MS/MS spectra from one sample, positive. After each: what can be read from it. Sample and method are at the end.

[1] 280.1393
262.143:2 262.125:1 262.108:2 248.129:1 245.102:67[C11H17O6+ (H2O + NH3 lost)] 234.112:3 220.098:1 216.102:2 203.091:9[C9H15O5+ (C2H7NO2 lost)] 185.081:13[C9H13O4+ (C2H9NO3 lost)] 174.084:2 173.081:1 147.065:8[C6H11O4+ (C5H11NO3 lost)] 135.065:3 132.081:3 129.055:19[C6H9O3+ (C5H13NO4 lost)] 123.081:1 117.055:100[C5H9O3+ (C6H13NO4 lost)] 111.044:27[C6H7O2+ (C5H15NO5 lost)] 101.060:19[C5H9O2+ (C6H13NO5 lost)] 99.044:1 83.049:6[C5H7O+ (C6H15NO6 lost)]
Annotation: Composition C11H22NO7+; not identified further. (p = 1.00). Eluted at 4.1 min.

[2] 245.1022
245.102:59[C11H17O6+ (precursor)] 227.090:1 217.039:3 203.092:3 185.081:11[C9H13O4+ (C2H4O2 lost)] 167.070:1 157.086:2 153.091:3 147.065:32[C6H11O4+ (C5H6O2 lost)] 139.076:1 135.080:2 129.055:80[C6H9O3+ (C5H8O3 lost)] 123.081:4[C8H11O+ (C3H6O5 lost)] 117.055:9[C5H9O3+ (C6H8O3 lost)] 111.044:100[C6H7O2+ (C5H10O4 lost)] 101.060:84[C5H9O2+ (C6H8O4 lost)] 95.086:1 95.049:1 93.070:3 83.049:29[C5H7O+ (C6H10O5 lost)]
Annotation: Composition C11H17O6+; not identified further. (p = 0.99). Eluted at 4.1 min.

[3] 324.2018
307.163:8 307.124:20 306.207:10 306.172:11 306.135:32 306.098:16 292.120:7 289.109:9 288.162:5 288.125:12 288.089:5 279.140:8 278.137:9 278.106:8 264.124:8 261.134:100[C12H21O6+ (C2H9NO lost)] 260.128:10 260.095:5 246.112:10 243.102:6 232.098:5 218.119:6 217.107:5 187.112:5 173.081:64[C8H13O4+ (C6H17NO3 lost)] 155.070:35[C8H11O3+ (C6H19NO4 lost)] 151.097:26[C6H15O4+ (C8H15NO3 lost)] 149.097:5[C10H13O+ (C4H17NO6 lost)] 129.055:5[C6H9O3+ (C8H21NO4 lost)] 124.076:5 117.055:5[C5H9O3+] 111.044:10[C6H7O2+] 95.086:7[C7H11+] 95.049:5[C6H7O+] 89.060:8[C4H9O2+] 83.049:7[C5H7O+]
Annotation: C14H30NO7+; most likely C14H26O7 as [M+NH4]+. No structure assigned. (p = 0.94). Eluted at 4.0 min.

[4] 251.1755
251.176:100[C14H23N2O2+ (precursor)] 234.113:8 233.165:49[C14H21N2O+ (H2O lost)] 233.130:3 233.118:3 233.081:3 216.131:5 206.118:15[C12H16NO2+ (C2H7N lost)] 205.170:10[C13H21N2+ (CH2O2 lost)] 205.122:3[C13H17O2+ (CH6N2 lost)] 205.087:3 198.121:4 191.106:6 190.123:3[C12H16NO+ (C2H7NO lost)] 188.107:5[C12H14NO+ (C2H9NO lost)] 187.112:3[C13H15O+ (CH8N2O lost)] 173.096:2[C12H13O+ (C2H10N2O lost)] 163.112:2[C11H15O+ (C3H8N2O lost)] 163.075:3[C10H11O2+ (C4H12N2 lost)] 160.105:2 149.097:2[C10H13O+ (C4H10N2O lost)] 147.080:3[C10H11O+ (C4H12N2O lost)] 145.101:4[C11H13+ (C3H10N2O2 lost)] 138.055:2[C7H8NO2+ (C7H15N lost)] 135.081:3[C9H11O+ (C5H12N2O lost)] 131.086:2[C10H11+ (C4H12N2O2 lost)] 123.081:3[C8H11O+ (C6H12N2O lost)] 119.086:3[C9H11+ (C5H12N2O2 lost)] 117.055:6 107.086:3[C8H11+ (C6H12N2O2 lost)] 105.070:3[C8H9+ (C6H14N2O2 lost)] 101.060:11[C5H9O2+ (C9H14N2 lost)] 93.070:2[C7H9+ (C7H14N2O2 lost)] 91.055:2[C7H7+ (C7H16N2O2 lost)] 87.044:11[C4H7O2+ (C10H16N2 lost)] 81.070:2[C6H9+ (C8H14N2O2 lost)]
Annotation: Composition C14H23N2O2+; not identified further. (p = 0.99). Eluted at 4.0 min.

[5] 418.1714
401.143:26 383.135:100[C18H23O9+ (H2O + NH3 lost)] 383.095:20 365.162:22 365.123:100[C18H21O8+ (2 H2O + NH3 lost)] 355.140:28[C17H23O8+ (CH5NO2 lost)] 355.101:17 347.150:26 347.113:50[C18H19O7+ (H9NO3 lost)] 337.128:78[C17H21O7+ (CH7NO3 lost)] 337.091:27[C16H17O8+ (C2H11NO2 lost)] 329.103:16[C18H17O6+ (H11NO4 lost)] 323.112:27[C16H19O7+ (C2H9NO3 lost)] 319.154:22 319.118:64[C17H19O6+ (CH9NO4 lost)] 319.081:17[C16H15O7+ (C2H13NO3 lost)] 309.133:19[C16H21O6+ (C2H7NO4 lost)] 309.098:17[C15H17O7+ (C3H11NO3 lost)] 305.102:27[C16H17O6+ (C2H11NO4 lost)] 301.143:18 301.107:34[C17H17O5+ (CH11NO5 lost)] 291.123:34[C16H19O5+ (C2H9NO5 lost)] 277.108:27[C15H17O5+ (C3H11NO5 lost)] 275.128:21[C16H19O4+ (C2H9NO6 lost)] 273.112:37[C16H17O4+ (C2H11NO6 lost)] 259.097:24[C15H15O4+ (C3H13NO6 lost)] 245.117:22[C15H17O3+ (C3H11NO7 lost)] 235.097:16[C13H15O4+ (C5H13NO6 lost)] 231.102:27 227.107:16[C15H15O2+ (C3H13NO8 lost)] 219.101:17[C13H15O3+ (C5H13NO7 lost)] 217.087:17[C13H13O3+] 203.106:18[C13H15O2+] 177.092:17[C11H13O2+] 137.060:15[C8H9O2+] 99.044:32[C5H7O2+]
Annotation: C18H28NO10+; most likely C18H24O10 as [M+NH4]+. No structure assigned. (p = 0.92). Eluted at 4.0 min.

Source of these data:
Source given for the study: environmental samples
Instrument: Q Exactive
Material: reef water dissolved organic matter
Setting: coral reef
Study: Moorea2021 Diel PearlJam Recharge
